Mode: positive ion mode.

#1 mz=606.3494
475.252 <58> / 376.185 <266> "C16H28N2O8+•" / 331.163 <58> / 247.144 <82> "C14H19N2O2+" / 231.170 <35> / 229.118 <216> "C10H17N2O4+" / 219.149 <86> "C13H19N2O+" / 201.123 <456> "C9H17N2O3+" / 186.105 <37> / 184.097 <38> / 156.102 <73> "C8H14NO2+" / 141.102 <40> / 120.081 <1000> "C8H10N+" / 103.054 <44> "C8H7+" / 88.039 <53> "C3H6NO2+" / 86.096 <279> "C5H12N+" / 72.081 <251> "C4H10N+" / 70.065 <42> "C4H8N+"
ID: C30H48N5O8+; most likely C30H47N5O8 as [M+H]+. No structure assigned. Class: Carboxylic acids and derivatives. RT = 4.9 min

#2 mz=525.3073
360.228 <72> "C20H30N3O3+" / 279.170 <313> "C15H23N2O3+" / 247.144 <361> "C14H19N2O2+" / 219.149 <271> "C13H19N2O+" / 166.087 <65> "C9H12NO2+" / 120.081 <1000> "C8H10N+" / 86.096 <574> "C5H12N+" / 72.081 <296> "C4H10N+"
ID: C29H41N4O5+; most likely C29H40N4O5 as [M+H]+. No structure assigned. RT = 4.9 min.
Possible structures for C29H40N4O5 [M+H]+ (probability): CC(C)CC(NC(=O)C(NC(=O)C(N)Cc1ccccc1)C(C)C)C(=O)NC(Cc1ccccc1)C(=O)O (in silico), p=0.18; CCC(C)C(NC(=O)C(NC(=O)C(N)Cc1ccccc1)C(C)C)C(=O)NC(Cc1ccccc1)C(=O)O (in silico), p=0.05; other, p=0.77

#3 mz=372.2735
354.264 <87> "C20H36NO4+" / 294.242 <1000> "C18H32NO2+" / 277.215 <155> / 276.233 <96> / 189.126 <86> "C13H17O+" / 189.112 <501> "C9H17O4+" / 161.131 <78> / 152.144 <75> "C10H18N+" / 143.108 <70> "C8H15O2+" / 140.143 <74> "C9H18N+" / 125.096 <426> "C8H13O+" / 119.086 <90> "C9H11+" / 107.086 <151> "C8H11+" / 105.070 <111> "C8H9+" / 99.080 <161> "C6H11O+" / 97.101 <518> "C7H13+" / 95.085 <139> "C7H11+" / 93.070 <170> "C7H9+" / 86.096 <119> "C5H12N+" / 83.086 <333> "C6H11+" / 81.070 <256> "C6H9+" / 79.054 <168> "C6H7+" / 74.024 <72> "C2H4NO2+" / 71.085 <230> "C5H11+" / 70.908 <64> / 69.070 <138> "C5H9+" / 67.054 <233> "C5H7+" / 55.054 <299> "C4H7+"
ID: C20H38NO5+; most likely C20H37NO5 as [M+H]+. No structure assigned. RT = 5.1 min

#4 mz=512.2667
512.271 <122> "C26H42NO7S+ precursor" / 494.257 <257> "C26H40NO6S+" / 476.246 <286> "C26H38NO5S+" / 466.262 <145> "C25H40NO5S+" / 458.235 <101> "C26H36NO4S+" / 448.251 <208> "C25H38NO4S+" / 387.251 <189> / 351.229 <200> / 323.238 <138> / 208.063 <126> "C7H14NO4S+" / 199.148 <102> "C15H19+" / 157.101 <112> "C12H13+" / 147.117 <201> "C11H15+" / 145.101 <193> "C11H13+" / 143.086 <112> "C11H11+" / 133.101 <123> "C10H13+" / 131.085 <100> "C10H11+" / 126.022 <1000> "C2H8NO3S+" / 119.086 <120> "C9H11+" / 109.101 <94> "C8H13+" / 107.086 <134> "C8H11+" / 105.070 <156> "C8H9+" / 95.085 <138> "C7H11+" / 93.070 <147> "C7H9+" / 91.054 <119> "C7H7+" / 81.070 <188> "C6H9+" / 79.054 <116> "C6H7+" / 67.054 <139> "C5H7+"
ID: C26H42NO7S+; most likely C26H41NO7S as [M+H]+. No structure assigned. Class: Steroids and steroid derivatives. RT = 5.1 min

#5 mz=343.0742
343.075 <605> "C17H15N2O4S+ precursor" / 325.063 <265> "C17H13N2O3S+" / 302.968 <42> / 283.054 <200> "C15H11N2O2S+" / 272.037 <586> "C14H10NO3S+" / 271.053 <268> "C14H11N2O2S+" / 244.043 <1000> "C13H10NO2S+" / 228.048 <186> "C13H10NOS+" / 226.032 <608> "C13H8NOS+" / 198.037 <364> "C12H8NS+" / 182.060 <454> "C12H8NO+" / 171.026 <111> "C11H7S+" / 154.065 <97> "C11H8N+" / 145.102 <43> / 109.065 <72> "C7H9O+" / 106.889 <45> / 95.086 <84> / 93.070 <130> "C7H9+" / 91.054 <75> "C7H7+" / 81.070 <152> "C6H9+" / 79.922 <35> / 79.054 <55> "C6H7+" / 69.070 <76> "C5H9+" / 67.054 <76> "C5H7+" / 57.070 <41> / 55.054 <72> "C4H7+" / 55.018 <162> "C3H3O+"
ID: C17H15N2O4S+; most likely C17H14N2O4S as [M+H]+. No structure assigned. RT = 5.3 min

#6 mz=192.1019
192.101 <257> "C11H14NO2+ precursor" / 178.086 <485> "C10H12NO2+" / 150.091 <1000> "C9H12NO+" / 146.097 <59> "C10H12N+" / 130.065 <44> "C9H8N+" / 117.057 <180> "C8H7N+•" / 115.054 <114> "C9H7+" / 105.070 <98> "C8H9+"
ID: The ion is C11H14NO2+. Class: Pyridines and derivatives. RT = 5.5 min

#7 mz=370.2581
370.257 <164> "C20H36NO5+ precursor" / 352.247 <539> "C20H34NO4+" / 334.237 <1000> "C20H32NO3+" / 324.253 <185> "C19H34NO3+" / 274.054 <77> / 273.045 <68> / 229.056 <138> / 228.047 <605> / 227.040 <180> / 210.149 <121> "C12H20NO2+" / 182.060 <56> / 139.112 <84> "C9H15O+" / 126.076 <51> / 121.100 <60> "C9H13+" / 111.080 <51> "C7H11O+" / 105.070 <51> "C8H9+" / 97.065 <54> "C6H9O+" / 95.085 <119> "C7H11+" / 93.070 <85> "C7H9+" / 83.085 <53> "C6H11+" / 81.070 <141> "C6H9+" / 79.054 <106> "C6H7+" / 71.085 <49> "C5H11+" / 70.065 <154> "C4H8N+" / 69.070 <77> "C5H9+" / 67.054 <138> "C5H7+" / 55.054 <148> "C4H7+" / 55.018 <49> "C3H3O+"
ID: The ion is C20H36NO5+. RT = 5.5 min

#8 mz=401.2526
383.242 <144> "C21H35O6+" / 365.233 <125> "C21H33O5+" / 347.220 <107> "C21H31O4+" / 279.231 <217> "C18H31O2+" / 261.221 <218> "C18H29O+" / 161.132 <94> "C12H17+" / 159.117 <81> "C12H15+" / 147.117 <170> "C11H15+" / 145.101 <98> "C11H13+" / 135.117 <149> "C10H15+" / 123.117 <99> "C9H15+" / 121.101 <195> "C9H13+" / 119.085 <214> "C9H11+" / 109.101 <372> "C8H13+" / 107.085 <245> "C8H11+" / 105.070 <126> "C8H9+" / 97.102 <96> "C7H13+" / 97.065 <107> "C6H9O+" / 95.085 <847> "C7H11+" / 93.070 <277> "C7H9+" / 83.086 <147> "C6H11+" / 81.070 <1000> "C6H9+" / 79.054 <206> "C6H7+" / 72.081 <106> / 71.049 <119> "C4H7O+" / 69.070 <270> "C5H9+" / 67.054 <774> "C5H7+" / 55.054 <204> "C4H7+"
ID: C21H37O7+; most likely C21H36O7 as [M+H]+. No structure assigned. RT = 5.5 min

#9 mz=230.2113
230.211 <244> "C13H28NO2+ precursor" / 213.185 <100> "C13H25O2+" / 212.201 <357> "C13H26NO+" / 195.174 <593> "C13H23O+" / 177.164 <786> "C13H21+" / 139.112 <162> / 135.117 <262> "C10H15+" / 125.096 <160> "C8H13O+" / 121.101 <431> "C9H13+" / 114.091 <98> "C6H12NO+" / 111.117 <153> "C8H15+" / 111.080 <199> "C7H11O+" / 109.101 <164> "C8H13+" / 107.086 <199> "C8H11+" / 100.075 <105> "C5H10NO+" / 97.101 <568> "C7H13+" / 97.065 <236> "C6H9O+" / 95.085 <502> "C7H11+" / 93.070 <250> "C7H9+" / 85.101 <92> "C6H13+" / 83.085 <623> "C6H11+" / 81.070 <405> "C6H9+" / 79.054 <179> "C6H7+" / 71.085 <189> "C5H11+" / 69.070 <1000> "C5H9+" / 67.054 <219> "C5H7+" / 57.070 <394> "C4H9+" / 55.054 <702> "C4H7+"
ID: C13H28NO2+; most likely C13H27NO2 as [M+H]+. No structure assigned. Class: Fatty Acyls. RT = 5.6 min.
Possible structures for C13H27NO2 [M+H]+ (probability): NC(=O)CCCCCCCCCCCCO (in silico), p=0.07; 13-amino-tridecanoic acid, NCCCCCCCCCCCCC(=O)O, p=0.05; 12-aminotridecanoic acid, CC(N)CCCCCCCCCCC(=O)O, p=0.05; other, p=0.83

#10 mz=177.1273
177.127 <1000> "C12H17O+ precursor" / 167.930 <50> / 159.117 <299> "C12H15+" / 155.941 <48> / 149.133 <107> "C11H17+" / 149.096 <60> "C10H13O+" / 145.028 <93> / 135.116 <77> "C10H15+" / 133.101 <241> "C10H13+" / 131.086 <222> "C10H11+" / 128.022 <50> / 121.101 <81> "C9H13+" / 117.070 <187> "C9H9+" / 117.033 <53> / 107.085 <107> "C8H11+" / 105.070 <142> "C8H9+" / 97.064 <58> "C6H9O+" / 95.086 <116> "C7H11+" / 95.049 <102> "C6H7O+" / 93.070 <379> "C7H9+" / 91.062 <179> / 81.070 <204> "C6H9+" / 79.054 <214> "C6H7+" / 67.054 <126> "C5H7+"
ID: The ion is C12H17O+. RT = 5.6 min

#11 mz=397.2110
397.212 <96> "C23H29N2O4+ precursor" / 379.336 <33> / 272.128 <1000> "C16H18NO3+" / 212.107 <70> "C14H14NO+" / 196.112 <36> / 126.091 <71> "C7H12NO+" / 95.086 <37> / 83.085 <109> "C6H11+" / 81.070 <53> "C6H9+" / 55.054 <115> "C4H7+"
ID: The ion is C23H29N2O4+. RT = 5.7 min

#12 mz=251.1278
233.190 <51> / 233.117 <645> "C14H17O3+" / 205.122 <508> "C13H17O2+" / 149.060 <1000> "C9H9O2+" / 135.116 <76> "C10H15+" / 121.101 <49> "C9H13+" / 121.028 <557> "C7H5O2+" / 109.101 <164> "C8H13+" / 107.086 <60> "C8H11+" / 97.065 <55> "C6H9O+" / 95.085 <179> "C7H11+" / 95.049 <60> "C6H7O+" / 93.070 <96> "C7H9+" / 83.086 <63> "C6H11+" / 81.070 <246> "C6H9+" / 79.054 <73> "C6H7+" / 74.057 <46> / 69.070 <87> "C5H9+" / 69.033 <111> "C4H5O+" / 67.054 <243> "C5H7+" / 59.049 <170> "C3H7O+"
ID: C14H19O4+; most likely C14H18O4 as [M+H]+. No structure assigned. Class: Organooxygen compounds. RT = 5.7 min.
Possible structures for C14H18O4 [M+H]+ (probability): 5-(4-ethoxyphenyl)-3-methyl-5-oxopentanoic acid, CCOc1ccc(C(=O)CC(C)CC(=O)O)cc1, p=0.22; 6-(4-ethoxyphenyl)-6-oxohexanoic acid, CCOc1ccc(C(=O)CCCCC(=O)O)cc1, p=0.17; other, p=0.61

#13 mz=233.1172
233.117 <245> "C14H17O3+ precursor" / 215.142 <59> / 205.122 <592> "C13H17O2+" / 201.158 <54> / 172.966 <58> / 161.096 <57> "C11H13O+" / 149.060 <1000> "C9H9O2+" / 139.014 <55> / 131.086 <57> "C10H11+" / 121.028 <561> "C7H5O2+" / 69.033 <54> "C4H5O+"
ID: The ion is C14H17O3+. Class: Organooxygen compounds. RT = 5.8 min

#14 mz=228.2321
228.232 <354> "C14H30NO+ precursor" / 211.169 <86> / 193.159 <211> / 175.148 <363> / 163.965 <111> / 151.148 <71> "C11H19+" / 149.132 <49> / 147.117 <54> / 133.101 <123> / 123.117 <63> "C9H15+" / 119.975 <102> / 119.085 <106> / 118.967 <109> / 111.080 <77> "C7H11O+" / 109.101 <504> "C8H13+" / 107.085 <54> "C8H11+" / 97.101 <213> "C7H13+" / 97.065 <62> "C6H9O+" / 95.085 <1000> "C7H11+" / 93.070 <111> "C7H9+" / 85.065 <66> "C5H9O+" / 83.085 <322> "C6H11+" / 81.070 <508> "C6H9+" / 79.054 <54> "C6H7+" / 69.070 <221> "C5H9+" / 67.054 <504> "C5H7+" / 57.070 <66> "C4H9+" / 55.054 <330> "C4H7+"
ID: The ion is C14H30NO+. RT = 5.8 min

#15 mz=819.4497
819.448 <1000> "C42H68NaO14+ precursor" / 657.330 <43> / 568.238 <37> / 361.074 <227> "C12H18NaO11+" / 343.062 <58> / 331.889 <38> / 330.990 <37> "C9H8NaO12+" / 299.074 <114> "C11H16NaO8+" / 281.063 <62> "C11H14NaO7+" / 277.060 <36> / 269.063 <137> "C10H14NaO7+" / 241.886 <39> / 217.032 <40> "C6H10NaO7+" / 185.042 <75> "C6H10NaO5+" / 66.981 <38>
ID: C42H68NaO14+; most likely C42H68O14 as [M+Na]+. No structure assigned. Class: Prenol lipids. RT = 6.1 min.
Possible structures for C42H68O14 [M+Na]+ (probability): Soyasaponin III, CC1(C)CC(O)C2(C)CCC3(C)C(=CCC4C5(C)CCC(OC6OC(C(=O)O)C(O)C(O)C6OC6OC(CO)C(O)C(O)C6O)C(C)(CO)C5CCC43C)C2C1, p=0.47; CC1(C)CCC2(CO)C(O)CC3(C)C(=CCC4C5(C)CCC(OC6OC(C(=O)O)C(O)C(O)C6OC6OC(CO)C(O)C(O)C6O)C(C)(C)C5CCC43C)C2C1, p=0.05; CC1(C)CCC2(C(=O)O)CCC3(C)C(CCC4C5(C)CCCC(C)(OC6OC(C(=O)O)C(O)C(O)C6OC6OC(CO)C(O)C(O)C6O)C5CCC43C)C2(C)C1, p=0.04; other, p=0.44

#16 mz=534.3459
481.298 <513> "C27H45O5S+" / 463.288 <1000> "C27H43O4S+" / 454.386 <143> / 401.342 <564> / 383.331 <922> / 365.318 <261> / 255.211 <126> "C19H27+" / 227.180 <111> "C17H23+" / 213.163 <182> "C16H21+" / 161.133 <152> "C12H17+" / 159.116 <192> "C12H15+" / 147.117 <202> "C11H15+" / 145.101 <237> "C11H13+" / 143.086 <98> "C11H11+" / 133.101 <200> "C10H13+" / 131.085 <151> "C10H11+" / 119.085 <127> "C9H11+" / 109.101 <171> "C8H13+" / 107.086 <197> "C8H11+" / 105.070 <250> "C8H9+" / 99.044 <190> "C5H7O2+" / 95.086 <325> "C7H11+" / 93.070 <201> "C7H9+" / 81.070 <309> "C6H9+" / 79.054 <100> "C6H7+" / 69.070 <196> "C5H9+" / 67.054 <113> "C5H7+" / 55.054 <123> "C4H7+"
ID: C27H52NO7S+; most likely C27H48O7S as [M+NH4]+. No structure assigned. Class: Steroids and steroid derivatives. RT = 6.8 min.
Possible structures for C27H48O7S [M+NH4]+ (probability): CC(CCCC(C)C1CCC2C3C(O)CC4CC(O)CCC4(C)C3CC(O)C12C)COS(=O)(=O)O (in silico), p=0.13; other, p=0.87

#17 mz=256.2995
256.299 <1000> "C17H38N+ precursor" / 197.776 <50> / 103.014 <48> / 74.096 <60> "C4H12N+" / 71.085 <87> "C5H11+" / 60.057 <44> / 57.070 <185> "C4H9+"
ID: The ion is C17H38N+. Class: Organonitrogen compounds. RT = 7.0 min

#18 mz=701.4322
684.413 <138> / 571.322 <47> "C28H47N2O10+" / 528.046 <30> / 471.271 <37> "C23H39N2O8+" / 358.188 <39> / 258.134 <100> "C12H20NO5+" / 240.123 <69> "C12H18NO4+" / 239.095 <45> / 214.143 <496> "C11H20NO3+" / 196.133 <416> "C11H18NO2+" / 194.117 <64> / 186.149 <172> "C10H20NO2+" / 167.056 <43> / 132.102 <84> / 130.086 <148> "C6H12NO2+" / 112.076 <145> / 91.063 <40> / 86.096 <1000> "C5H12N+" / 84.080 <44> "C5H10N+" / 55.055 <56> "C4H7+"
ID: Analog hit: Enniatin B | CC(C)C1OC(=O)C(C(C)C)N(C)C(=O)C(C(C)C)OC(=O)C(C(C)C)N(C)C(=O)C(C(C)C)OC(=O)C(C(C)C)N(C)C1=O | [M+NH4]+ | delta +43.9898 | +CO2. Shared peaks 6, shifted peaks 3. Ion C34H61N4O11+, neutral C34H57N3O11. Treat the relationship as a lead only. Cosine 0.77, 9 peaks. RT = 7.2 min

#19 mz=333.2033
333.203 <1000> "C18H30NaO4+ precursor" / 315.193 <108> "C18H28NaO3+" / 286.884 <115> / 259.190 <197> "C14H27O4+" / 228.880 <95> / 203.128 <178> "C10H19O4+" / 139.112 <136> "C9H15O+" / 121.101 <91> "C9H13+" / 93.070 <62> "C7H9+" / 91.060 <75> / 69.070 <114> "C5H9+" / 55.054 <70> "C4H7+"
ID: The ion is C18H30NaO4+. Another ion of the same compound would help confirm this. RT = 7.3 min

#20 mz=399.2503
399.250 <134> "C18H40O7P+ precursor" / 299.162 <457> "C12H28O6P+" / 268.932 <62> / 243.099 <81> "C8H20O6P+" / 199.073 <1000> "C6H16O5P+" / 143.011 <59> "C2H8O5P+" / 129.054 <83> "C6H9O3+" / 112.894 <57> / 111.044 <63> "C6H7O2+" / 101.096 <399> "C6H13O+" / 98.984 <217> "H4O4P+" / 98.972 <52> / 83.085 <215> "C6H11+" / 72.937 <57> / 66.055 <54> / 59.049 <108> "C3H7O+" / 57.070 <969> "C4H9+" / 55.054 <287> "C4H7+"
ID: The ion is C18H40O7P+. Class: Organic phosphoric acids and derivatives. RT = 7.6 min

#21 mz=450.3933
389.341 <465> "C26H45O2+" / 137.060 <1000> "C8H9O2+" / 62.060 <113> "C2H8NO+"
ID: The ion is C28H52NO3+. RT = 7.7 min

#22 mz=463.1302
355.071 <196> / 313.734 <65> / 299.061 <895> "C16H13NO3S+•" / 297.081 <88> / 285.010 <133> / 283.030 <198> "C15H9NO3S+•" / 266.999 <180> / 227.022 <256> / 225.043 <1000> / 223.064 <486> / 185.177 <61> / 167.056 <232> / 149.044 <72> "C6H10FOS+" / 91.063 <146> / 73.047 <90>
ID: The ion is C23H22F3N2O3S+. RT = 8.3 min

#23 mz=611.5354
611.535 <417> "C36H71N2O5+ precursor" / 485.741 <33> / 445.733 <34> / 369.310 <146> "C21H41N2O3+" / 352.284 <45> "C21H38NO3+" / 351.301 <271> "C21H39N2O2+" / 116.071 <119> "C5H10NO2+" / 115.087 <757> "C5H11N2O+" / 97.076 <42> "C5H9N2+" / 95.086 <31> / 93.070 <34> / 83.085 <41> "C6H11+" / 71.049 <35> / 70.065 <1000> "C4H8N+" / 69.070 <45> "C5H9+" / 57.070 <52> "C4H9+" / 55.054 <61> "C4H7+"
ID: C36H71N2O5+; most likely C36H70N2O5 as [M+H]+. No structure assigned. Class: Carboxylic acids and derivatives. RT = 8.4 min.
Possible structures for C36H70N2O5 [M+H]+ (probability): CCCCCCCCCCCCCC(CC(=O)NC(CCCN)C(=O)O)OC(=O)CCCCCCCCCCCC(C)C (in silico), p=0.08; CC(C)CCCCCCCCCCCC(=O)OC(CCCCCCCCCCC(C)C)CC(=O)NC(CCCN)C(=O)O (in silico), p=0.03; other, p=0.89

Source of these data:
Sample origin: Mus musculus
MS platform: Q Exactive
Study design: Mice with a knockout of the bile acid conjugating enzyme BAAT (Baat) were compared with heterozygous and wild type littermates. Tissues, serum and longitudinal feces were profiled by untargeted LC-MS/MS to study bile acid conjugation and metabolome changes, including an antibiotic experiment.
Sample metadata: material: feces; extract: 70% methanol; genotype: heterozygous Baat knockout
Project: BAAT knockout mouse metabolome
